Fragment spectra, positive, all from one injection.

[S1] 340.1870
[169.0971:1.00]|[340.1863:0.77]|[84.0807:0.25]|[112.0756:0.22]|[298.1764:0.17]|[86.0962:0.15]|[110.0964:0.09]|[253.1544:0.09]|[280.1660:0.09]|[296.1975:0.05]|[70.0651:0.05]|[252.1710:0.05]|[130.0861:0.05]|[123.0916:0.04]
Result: The ion is C16H26N3O5+. (p = 0.96). Retention 0.9 min.
Peak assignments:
m/z 340.1863 C16H26N3O5+ (precursor)
m/z 298.1764 C14H24N3O4+ (C2H2O lost)
m/z 296.1975 C15H26N3O3+ (CO2 lost)
m/z 280.1660 C14H22N3O3+ (C2H4O2 lost)
m/z 253.1544 C13H21N2O3+ (C3H5NO2 lost)
m/z 252.1710 C13H22N3O2+ (C3H4O3 lost)
m/z 169.0971 C8H13N2O2+
m/z 130.0861 C6H12NO2+
m/z 123.0916 C7H11N2+
m/z 112.0756 C6H10NO+
m/z 110.0964 C7H12N+
m/z 86.0962 C5H12N+
m/z 84.0807 C5H10N+
m/z 70.0651 C4H8N+

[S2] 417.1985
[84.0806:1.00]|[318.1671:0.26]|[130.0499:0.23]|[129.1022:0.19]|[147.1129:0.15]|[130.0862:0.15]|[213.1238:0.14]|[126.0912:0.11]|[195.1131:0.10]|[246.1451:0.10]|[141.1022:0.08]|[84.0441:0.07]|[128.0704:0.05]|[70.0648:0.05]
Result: C17H29N4O8+; most likely C17H28N4O8 as [M+H]+. No structure assigned. Class: Carboxylic acids and derivatives. (p = 0.98). Retention 0.9 min.
Peak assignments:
m/z 246.1451 C10H20N3O4+
m/z 213.1238 C10H17N2O3+
m/z 195.1131 C10H15N2O2+
m/z 147.1129 C6H15N2O2+
m/z 141.1022 C7H13N2O+
m/z 130.0862 C6H12NO2+
m/z 130.0499 C5H8NO3+
m/z 129.1022 C6H13N2O+
m/z 128.0704 C6H10NO2+
m/z 126.0912 C7H12NO+
m/z 84.0806 C5H10N+
m/z 84.0441 C4H6NO+
m/z 70.0648 C4H8N+

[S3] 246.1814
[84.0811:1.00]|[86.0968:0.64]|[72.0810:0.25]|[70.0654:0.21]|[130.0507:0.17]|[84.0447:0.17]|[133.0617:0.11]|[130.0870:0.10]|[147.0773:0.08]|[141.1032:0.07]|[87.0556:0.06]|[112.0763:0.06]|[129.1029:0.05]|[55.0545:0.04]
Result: The ion is C11H24N3O3+. Class: Carboxylic acids and derivatives. May be an in-source fragment. (p = 1.00). Retention 1.1 min.
Peak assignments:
m/z 130.0870 C6H12NO2+
m/z 130.0507 C5H8NO3+
m/z 129.1029 C6H13N2O+
m/z 112.0763 C6H10NO+
m/z 87.0556 C3H7N2O+
m/z 86.0968 C5H12N+
m/z 84.0811 C5H10N+
m/z 84.0447 C4H6NO+
m/z 72.0810 C4H10N+
m/z 70.0654 C4H8N+
m/z 55.0545 C4H7+

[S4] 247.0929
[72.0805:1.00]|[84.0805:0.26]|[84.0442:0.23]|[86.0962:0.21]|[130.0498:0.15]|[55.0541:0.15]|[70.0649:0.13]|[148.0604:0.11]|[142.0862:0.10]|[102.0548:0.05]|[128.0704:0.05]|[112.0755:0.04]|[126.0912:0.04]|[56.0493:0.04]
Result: The ion is C9H15N2O6+. This ion alone may not settle the call. (p = 0.94). Retention 1.1 min.
Peak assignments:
m/z 148.0604 C5H10NO4+ (C4H5NO2 lost)
m/z 142.0862 C7H12NO2+
m/z 130.0498 C5H8NO3+
m/z 128.0704 C6H10NO2+
m/z 126.0912 C7H12NO+
m/z 112.0755 C6H10NO+
m/z 102.0548 C4H8NO2+
m/z 86.0962 C5H12N+
m/z 84.0805 C5H10N+
m/z 84.0442 C4H6NO+
m/z 72.0805 C4H10N+
m/z 70.0649 C4H8N+
m/z 55.0541 C4H7+

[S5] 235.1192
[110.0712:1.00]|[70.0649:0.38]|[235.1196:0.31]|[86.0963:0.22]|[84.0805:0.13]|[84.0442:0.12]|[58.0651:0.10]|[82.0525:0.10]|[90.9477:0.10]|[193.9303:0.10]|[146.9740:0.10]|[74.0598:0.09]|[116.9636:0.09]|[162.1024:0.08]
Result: Best structure, with high confidence: Cyclo(his-pro), O=C1C(Cc2cnc[nH]2)N=C(O)C2CCCN12 (C11H14N4O2, [M+H]+). Class: Carboxylic acids and derivatives. (p = 0.94). Retention 1.1 min.
Peak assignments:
m/z 235.1196 C11H15N4O2+ (precursor)
m/z 162.1024 C9H12N3+ (C2H3NO2 lost)
m/z 110.0712 C5H8N3+ histidine immonium
m/z 86.0963 C5H12N+
m/z 84.0805 C5H10N+
m/z 84.0442 C4H6NO+
m/z 74.0598 C3H8NO+
m/z 70.0649 C4H8N+ pyrrolinium (proline/pyrrolidine immonium)
m/z 58.0651 C3H8N+
Possible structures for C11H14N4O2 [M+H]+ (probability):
Cyclo(his-pro), O=C1C(Cc2cnc[nH]2)N=C(O)C2CCCN12 (94%)
other (6%)

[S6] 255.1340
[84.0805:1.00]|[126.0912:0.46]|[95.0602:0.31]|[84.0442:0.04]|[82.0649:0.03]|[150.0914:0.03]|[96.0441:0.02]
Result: Best ion formula, uncertain: C12H19N2O4+. (p = 0.88). Retention 1.2 min.
Peak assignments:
m/z 126.0912 C7H12NO+
m/z 95.0602 C5H7N2+
m/z 84.0805 C5H10N+

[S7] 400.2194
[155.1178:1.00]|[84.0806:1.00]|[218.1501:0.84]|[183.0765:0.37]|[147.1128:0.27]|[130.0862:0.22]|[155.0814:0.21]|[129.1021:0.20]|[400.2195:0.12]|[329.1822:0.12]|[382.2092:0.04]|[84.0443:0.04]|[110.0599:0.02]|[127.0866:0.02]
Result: C17H30N5O6+; most likely C17H29N5O6 as [M+H]+. No structure assigned. (p = 0.73). Retention 1.2 min.
Peak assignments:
m/z 400.2195 C17H30N5O6+ (precursor)
m/z 329.1822 C14H25N4O5+ (C3H5NO lost)
m/z 218.1501 C9H20N3O3+
m/z 183.0765 C8H11N2O3+
m/z 155.1178 C8H15N2O+
m/z 155.0814 C7H11N2O2+
m/z 147.1128 C6H15N2O2+
m/z 130.0862 C6H12NO2+
m/z 129.1021 C6H13N2O+
m/z 84.0806 C5H10N+

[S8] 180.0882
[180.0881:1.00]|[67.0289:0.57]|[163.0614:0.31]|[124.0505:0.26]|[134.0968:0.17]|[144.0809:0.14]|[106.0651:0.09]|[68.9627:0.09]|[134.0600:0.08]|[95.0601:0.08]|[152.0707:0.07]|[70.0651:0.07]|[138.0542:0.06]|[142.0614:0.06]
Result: C7H10N5O+; most likely C7H9N5O as [M+H]+. No structure assigned. (p = 0.98). Retention 1.2 min.
Peak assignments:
m/z 180.0881 C7H10N5O+ (precursor)
m/z 163.0614 C7H7N4O+ (NH3 lost)
m/z 138.0542 C5H6N4O+•
m/z 124.0505 C5H6N3O+ (C2H4N2 lost)
m/z 95.0601 C5H7N2+ (C2H3N3O lost)
m/z 70.0651 C4H8N+
m/z 67.0289 C3H3N2+
Possible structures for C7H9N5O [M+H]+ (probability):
2-amino-7,9-dimethyl-6-oxo-1H-purin-9-ium-1-ide, Cn1c[n+](C)c2nc(N)[n-]c(=O)c21 (5%)
6-methoxy-7-methylpurin-2-amine, COc1nc(N)nc2ncn(C)c12 (4%)
2-amino-1,7-dimethylpurin-6-one, Cn1c(N)nc2ncn(C)c2c1=O (4%)
other (87%)

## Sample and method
Sample origin: Amycolatopsis japonicum
Mass spectrometer: Orbitrap ID-X
Preparation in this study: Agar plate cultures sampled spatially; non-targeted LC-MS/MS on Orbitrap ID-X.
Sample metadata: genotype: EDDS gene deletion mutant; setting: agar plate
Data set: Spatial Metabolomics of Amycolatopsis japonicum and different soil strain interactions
